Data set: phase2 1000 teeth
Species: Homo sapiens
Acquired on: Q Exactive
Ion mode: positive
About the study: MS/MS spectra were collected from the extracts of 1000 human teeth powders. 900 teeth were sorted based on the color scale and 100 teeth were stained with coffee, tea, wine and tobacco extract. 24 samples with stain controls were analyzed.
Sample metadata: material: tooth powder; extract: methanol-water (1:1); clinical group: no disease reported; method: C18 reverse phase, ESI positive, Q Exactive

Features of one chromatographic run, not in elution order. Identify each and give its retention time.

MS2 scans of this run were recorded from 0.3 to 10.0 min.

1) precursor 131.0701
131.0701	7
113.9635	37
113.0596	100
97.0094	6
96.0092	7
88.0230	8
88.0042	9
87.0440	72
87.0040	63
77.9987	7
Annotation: Ion C6H11O3+, likely [M+H]+ of C6H10O3; structure open. Estimated probability 0.96. Retention time: 1.45 min.
Structure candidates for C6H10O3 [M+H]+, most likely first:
  (Hydroxyethyl)methacrylate, C=C(C)C(=O)OCCO 44%
  none of these 56%
Peak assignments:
  87.0440 = C4H7O2+
  113.0596 = C6H9O2+
  131.0701 = precursor

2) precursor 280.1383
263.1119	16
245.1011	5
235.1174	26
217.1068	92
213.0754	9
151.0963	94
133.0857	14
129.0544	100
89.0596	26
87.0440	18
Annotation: Tentative composition C11H22NO7+. Estimated probability 0.88. Retention time: 1.50 min.
Peak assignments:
  87.0440 = C4H7O2+
  89.0596 = C4H9O2+
  129.0544 = C6H9O3+
  133.0857 = C6H13O3+
  151.0963 = C6H15O4+
  213.0754 = C10H13O5+
  217.1068 = C10H17O5+
  235.1174 = C10H19O6+
  245.1011 = C11H17O6+
  263.1119 = C11H19O7+

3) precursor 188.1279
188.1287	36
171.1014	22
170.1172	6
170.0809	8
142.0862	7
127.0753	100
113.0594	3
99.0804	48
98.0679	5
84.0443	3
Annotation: Ion formula C9H18NO3+; adduct and structure open. Estimated probability 0.98. Retention time: 0.64 min.
Peak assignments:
  99.0804 = C6H11O+
  127.0753 = C7H11O2+
  142.0862 = C7H12NO2+
  170.1172 = C9H16NO2+
  171.1014 = C9H15O3+
  188.1287 = precursor

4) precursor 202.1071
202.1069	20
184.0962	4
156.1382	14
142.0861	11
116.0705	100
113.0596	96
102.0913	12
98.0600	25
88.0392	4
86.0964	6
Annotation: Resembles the [M+H]+ spectrum of 3-hydroxybutyroyl alanine (CC(O)CC(=O)NC(C)C(=O)O, m/z 176.0917); the precursor differs by +C2H2. Likely C9H15NO4, observed as [M+H]+. The scaffold is a hypothesis. Retention time: 0.55 min.
Peak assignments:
  88.0392 = C3H6NO2+
  98.0600 = C5H8NO+
  113.0596 = C6H9O2+
  116.0705 = C5H10NO2+
  142.0861 = C7H12NO2+
  184.0962 = C9H14NO3+
  202.1069 = precursor

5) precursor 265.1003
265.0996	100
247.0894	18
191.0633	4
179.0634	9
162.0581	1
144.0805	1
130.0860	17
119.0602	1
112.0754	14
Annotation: Ion C13H17N2O2S+, likely [M+H]+ of C13H16N2O2S; structure open. Estimated probability 0.97. Retention time: 1.87 min.
Structure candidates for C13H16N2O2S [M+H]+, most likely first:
  CC(CN1CCSC1=Nc1ccccc1)C(=O)O (in silico) 16%
  OC1CCN2C(=Nc3ccccc3)SCC2C1O 4%
  O=C(O)CCCN1CCSC1=Nc1ccccc1 (in silico) 4%
  none of these 76%
Peak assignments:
  112.0754 = C6H10NO+
  130.0860 = C6H12NO2+
  179.0634 = C9H11N2S+
  191.0633 = C10H11N2S+
  247.0894 = C13H15N2OS+
  265.0996 = precursor

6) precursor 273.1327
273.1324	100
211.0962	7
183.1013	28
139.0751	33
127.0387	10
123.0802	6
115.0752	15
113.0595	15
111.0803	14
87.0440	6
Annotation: Tentative composition C13H21O6+. Estimated probability 0.88. Retention time: 1.91 min.
Peak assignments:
  87.0440 = C4H7O2+
  111.0803 = C7H11O+
  113.0595 = C6H9O2+
  115.0752 = C6H11O2+
  123.0802 = C8H11O+
  127.0387 = C6H7O3+
  139.0751 = C8H11O2+
  183.1013 = C10H15O3+
  211.0962 = C11H15O4+
  273.1324 = precursor

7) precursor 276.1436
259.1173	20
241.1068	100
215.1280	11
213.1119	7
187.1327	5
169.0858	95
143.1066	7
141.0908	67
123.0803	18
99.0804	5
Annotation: Ion formula C12H22NO6+; adduct and structure open. Estimated probability 0.98. Retention time: 1.80 min.
Peak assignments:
  99.0804 = C6H11O+
  123.0803 = C8H11O+
  141.0908 = C8H13O2+
  143.1066 = C8H15O2+
  169.0858 = C9H13O3+
  187.1327 = C10H19O3+
  213.1119 = C11H17O4+
  215.1280 = C11H19O4+
  241.1068 = C12H17O5+
  259.1173 = C12H19O6+

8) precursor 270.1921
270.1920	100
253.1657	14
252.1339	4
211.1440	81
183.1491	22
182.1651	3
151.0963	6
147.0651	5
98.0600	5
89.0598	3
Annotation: Ion C12H24N5O2+, likely [M+H]+ of C12H23N5O2; structure open. Class: Carboxylic acids and derivatives. Estimated probability 0.99. Retention time: 0.62 min.
Structure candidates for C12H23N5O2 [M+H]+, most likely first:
  cyclo(L-Leu-Arg), CC(C)CC1NC(=O)C(CCCNC(=N)N)NC1=O 45%
  CCC(C)C1NC(=O)C(CCCNC(=N)N)NC1=O (in silico) 7%
  none of these 48%
Peak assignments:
  98.0600 = C5H8NO+
  183.1491 = C10H19N2O+
  211.1440 = C11H19N2O2+
  253.1657 = C12H21N4O2+
  270.1920 = precursor

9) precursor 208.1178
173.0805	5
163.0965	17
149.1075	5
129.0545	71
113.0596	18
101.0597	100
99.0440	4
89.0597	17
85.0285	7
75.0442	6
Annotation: Ion formula C8H18NO5+; adduct and structure open. Estimated probability 1.00. Retention time: 1.05 min.
Peak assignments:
  75.0442 = C3H7O2+
  85.0285 = C4H5O2+
  89.0597 = C4H9O2+
  99.0440 = C5H7O2+
  101.0597 = C5H9O2+
  113.0596 = C6H9O2+
  129.0545 = C6H9O3+
  163.0965 = C7H15O4+
  173.0805 = C8H13O4+

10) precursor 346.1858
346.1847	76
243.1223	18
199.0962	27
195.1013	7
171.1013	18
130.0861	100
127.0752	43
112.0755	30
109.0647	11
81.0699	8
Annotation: Tentative composition C16H28NO7+. Estimated probability 0.84. Retention time: 1.97 min.
Peak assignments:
  81.0699 = C6H9+
  109.0647 = C7H9O+
  112.0755 = C6H10NO+
  127.0752 = C7H11O2+
  130.0861 = C6H12NO2+
  171.1013 = C9H15O3+
  195.1013 = C11H15O3+
  199.0962 = C10H15O4+
  243.1223 = C12H19O5+
  346.1847 = precursor

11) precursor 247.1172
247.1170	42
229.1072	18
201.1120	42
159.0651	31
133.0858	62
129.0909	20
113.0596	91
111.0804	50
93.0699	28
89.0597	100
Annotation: Tentative composition C11H19O6+. Estimated probability 0.60. Retention time: 2.12 min.
Peak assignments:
  89.0597 = C4H9O2+
  93.0699 = C7H9+
  111.0804 = C7H11O+
  113.0596 = C6H9O2+
  129.0909 = C7H13O2+
  133.0858 = C6H13O3+
  159.0651 = C7H11O4+
  201.1120 = C10H17O4+
  229.1072 = C11H17O5+
  247.1170 = precursor

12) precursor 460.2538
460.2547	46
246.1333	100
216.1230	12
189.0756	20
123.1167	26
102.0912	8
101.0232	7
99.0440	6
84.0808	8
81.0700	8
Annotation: Tentative composition C22H38NO9+. Estimated probability 0.87. Retention time: 2.14 min.
Peak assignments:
  81.0700 = C6H9+
  84.0808 = C5H10N+
  99.0440 = C5H7O2+
  101.0232 = C4H5O3+
  102.0912 = C5H12NO+
  123.1167 = C9H15+
  189.0756 = C8H13O5+
  216.1230 = C10H18NO4+
  246.1333 = C11H20NO5+
  460.2547 = precursor

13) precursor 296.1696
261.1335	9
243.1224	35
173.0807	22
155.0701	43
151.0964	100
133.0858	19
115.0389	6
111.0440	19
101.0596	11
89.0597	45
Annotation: Ion C12H26NO7+, likely [M+NH4]+ of C12H22O7; structure open. Estimated probability 0.99. Retention time: 1.49 min.
Peak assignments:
  89.0597 = C4H9O2+
  101.0596 = C5H9O2+
  111.0440 = C6H7O2+
  115.0389 = C5H7O3+
  133.0858 = C6H13O3+
  151.0964 = C6H15O4+
  155.0701 = C8H11O3+
  243.1224 = C12H19O5+
  261.1335 = C12H21O6+

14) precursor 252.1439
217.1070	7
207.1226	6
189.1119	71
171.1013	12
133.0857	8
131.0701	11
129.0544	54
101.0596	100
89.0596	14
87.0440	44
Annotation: Ion C10H22NO6+, likely [M+NH4]+ of C10H18O6; structure open. Estimated probability 0.97. Retention time: 1.62 min.
Peak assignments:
  87.0440 = C4H7O2+
  89.0596 = C4H9O2+
  101.0596 = C5H9O2+
  129.0544 = C6H9O3+
  131.0701 = C6H11O3+
  133.0857 = C6H13O3+
  171.1013 = C9H15O3+
  189.1119 = C9H17O4+
  207.1226 = C9H19O5+
  217.1070 = C10H17O5+

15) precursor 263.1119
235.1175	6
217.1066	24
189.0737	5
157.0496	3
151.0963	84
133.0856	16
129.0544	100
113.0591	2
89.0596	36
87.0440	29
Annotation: Ion formula C11H19O7+; adduct and structure open. Estimated probability 0.95. Retention time: 1.44 min.
Peak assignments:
  87.0440 = C4H7O2+
  89.0596 = C4H9O2+
  129.0544 = C6H9O3+
  133.0856 = C6H13O3+
  151.0963 = C6H15O4+
  217.1066 = C10H17O5+
  235.1175 = C10H19O6+

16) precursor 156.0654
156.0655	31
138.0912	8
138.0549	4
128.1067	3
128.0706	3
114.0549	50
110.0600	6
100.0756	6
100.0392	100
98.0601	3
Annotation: Ion formula C7H10NO3+; adduct and structure open. Estimated probability 0.98. Retention time: 0.59 min.
Structure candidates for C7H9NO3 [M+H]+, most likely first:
  prop-2-ynyl 2-acetamidoacetate, C#CCOC(=O)CNC(C)=O 14%
  1-(2,5-dihydroxypyrrol-1-yl)propan-1-one, CCC(=O)n1c(O)ccc1O 8%
  1-(2-oxopropyl)pyrrolidine-2,5-dione, CC(=O)CN1C(=O)CCC1=O 5%
  none of these 73%
Peak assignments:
  100.0392 = C4H6NO2+
  100.0756 = C5H10NO+
  110.0600 = C6H8NO+
  114.0549 = C5H8NO2+
  138.0549 = C7H8NO2+
  156.0655 = precursor

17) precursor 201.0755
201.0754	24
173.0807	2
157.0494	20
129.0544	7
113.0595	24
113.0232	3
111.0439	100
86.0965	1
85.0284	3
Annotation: Ion formula C9H13O5+; adduct and structure open. Estimated probability 1.00. Retention time: 0.72 min.
Peak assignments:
  111.0439 = C6H7O2+
  113.0595 = C6H9O2+
  129.0544 = C6H9O3+
  157.0494 = C7H9O4+
  201.0754 = precursor

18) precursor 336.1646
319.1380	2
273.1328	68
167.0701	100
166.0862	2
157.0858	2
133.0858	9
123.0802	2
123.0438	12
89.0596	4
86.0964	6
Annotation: Ion formula C14H26NO8+; adduct and structure open. Estimated probability 0.96. Retention time: 2.19 min.
Peak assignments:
  89.0596 = C4H9O2+
  123.0438 = C7H7O2+
  133.0858 = C6H13O3+
  167.0701 = C9H11O3+
  273.1328 = C13H21O6+

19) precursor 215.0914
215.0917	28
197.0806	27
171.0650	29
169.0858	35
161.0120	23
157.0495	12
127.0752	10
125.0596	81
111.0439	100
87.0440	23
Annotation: Ion formula C10H15O5+; adduct and structure open. Estimated probability 0.99. Retention time: 1.57 min.
Peak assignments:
  87.0440 = C4H7O2+
  111.0439 = C6H7O2+
  125.0596 = C7H9O2+
  127.0752 = C7H11O2+
  157.0495 = C7H9O4+
  169.0858 = C9H13O3+
  171.0650 = C8H11O4+
  197.0806 = C10H13O4+
  215.0917 = precursor

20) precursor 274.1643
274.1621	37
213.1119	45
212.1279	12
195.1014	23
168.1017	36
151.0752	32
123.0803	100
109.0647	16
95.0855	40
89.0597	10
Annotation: Ion formula C13H24NO5+; adduct and structure open. Estimated probability 0.99. Retention time: 2.10 min.
Peak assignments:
  89.0597 = C4H9O2+
  95.0855 = C7H11+
  109.0647 = C7H9O+
  123.0803 = C8H11O+
  168.1017 = C9H14NO2+
  195.1014 = C11H15O3+
  212.1279 = C11H18NO3+
  213.1119 = C11H17O4+
  274.1621 = precursor

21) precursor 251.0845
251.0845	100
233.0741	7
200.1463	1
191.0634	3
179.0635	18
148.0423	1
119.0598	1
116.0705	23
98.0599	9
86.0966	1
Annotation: Ion C12H15N2O2S+, likely [M+H]+ of C12H14N2O2S; structure open. Estimated probability 0.96. Retention time: 1.63 min.
Structure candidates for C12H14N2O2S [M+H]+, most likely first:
  O=C(O)CCN1CCSC1=Nc1ccccc1 (in silico) 21%
  none of these 79%
Peak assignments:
  98.0599 = C5H8NO+
  116.0705 = C5H10NO2+
  179.0635 = C9H11N2S+
  191.0634 = C10H11N2S+
  233.0741 = C12H13N2OS+
  251.0845 = precursor

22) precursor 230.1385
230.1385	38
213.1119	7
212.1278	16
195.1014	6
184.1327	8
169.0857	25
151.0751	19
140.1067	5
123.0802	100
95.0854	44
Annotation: Ion formula C11H20NO4+; adduct and structure open. Estimated probability 0.99. Retention time: 1.93 min.
Peak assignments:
  95.0854 = C7H11+
  123.0802 = C8H11O+
  140.1067 = C8H14NO+
  151.0751 = C9H11O2+
  169.0857 = C9H13O3+
  184.1327 = C10H18NO2+
  195.1014 = C11H15O3+
  212.1278 = C11H18NO3+
  213.1119 = C11H17O4+
  230.1385 = precursor

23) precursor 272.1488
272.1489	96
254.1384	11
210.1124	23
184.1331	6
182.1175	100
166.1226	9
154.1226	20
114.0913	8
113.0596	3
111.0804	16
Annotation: Ion formula C13H22NO5+; adduct and structure open. Estimated probability 0.99. Retention time: 1.88 min.
Peak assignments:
  111.0804 = C7H11O+
  114.0913 = C6H12NO+
  154.1226 = C9H16NO+
  166.1226 = C10H16NO+
  182.1175 = C10H16NO2+
  184.1331 = C10H18NO2+
  210.1124 = C11H16NO3+
  254.1384 = C13H20NO4+
  272.1489 = precursor

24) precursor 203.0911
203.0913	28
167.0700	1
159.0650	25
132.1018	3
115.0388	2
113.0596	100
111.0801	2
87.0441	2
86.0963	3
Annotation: Tentative composition C9H15O5+. Estimated probability 0.73. Retention time: 1.11 min.
Peak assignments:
  113.0596 = C6H9O2+
  159.0650 = C7H11O4+
  203.0913 = precursor

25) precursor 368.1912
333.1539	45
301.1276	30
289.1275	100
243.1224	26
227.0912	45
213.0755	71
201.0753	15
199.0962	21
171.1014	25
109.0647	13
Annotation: Ion C15H30NO9+, likely [M+NH4]+ of C15H26O9; structure open. Estimated probability 0.96. Retention time: 2.09 min.
Peak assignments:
  109.0647 = C7H9O+
  171.1014 = C9H15O3+
  199.0962 = C10H15O4+
  201.0753 = C9H13O5+
  243.1224 = C12H19O5+
  289.1275 = C13H21O7+
  301.1276 = C14H21O7+
  333.1539 = C15H25O8+

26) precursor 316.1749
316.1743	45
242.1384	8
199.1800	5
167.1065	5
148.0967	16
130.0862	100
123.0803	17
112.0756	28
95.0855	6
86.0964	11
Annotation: Ion formula C15H26NO6+; adduct and structure open. Estimated probability 0.93. Retention time: 2.23 min.
Peak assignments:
  86.0964 = C5H12N+
  95.0855 = C7H11+
  112.0756 = C6H10NO+
  123.0803 = C8H11O+
  130.0862 = C6H12NO2+
  148.0967 = C6H14NO3+
  167.1065 = C10H15O2+
  242.1384 = C12H20NO4+
  316.1743 = precursor

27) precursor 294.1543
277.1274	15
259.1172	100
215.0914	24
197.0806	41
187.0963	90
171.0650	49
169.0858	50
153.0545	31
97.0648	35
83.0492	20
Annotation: Ion C12H24NO7+, likely [M+NH4]+ of C12H20O7; structure open. Estimated probability 0.98. Retention time: 1.81 min.
Peak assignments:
  83.0492 = C5H7O+
  97.0648 = C6H9O+
  153.0545 = C8H9O3+
  169.0858 = C9H13O3+
  187.0963 = C9H15O4+
  197.0806 = C10H13O4+
  215.0914 = C10H15O5+
  259.1172 = C12H19O6+
  277.1274 = C12H21O7+
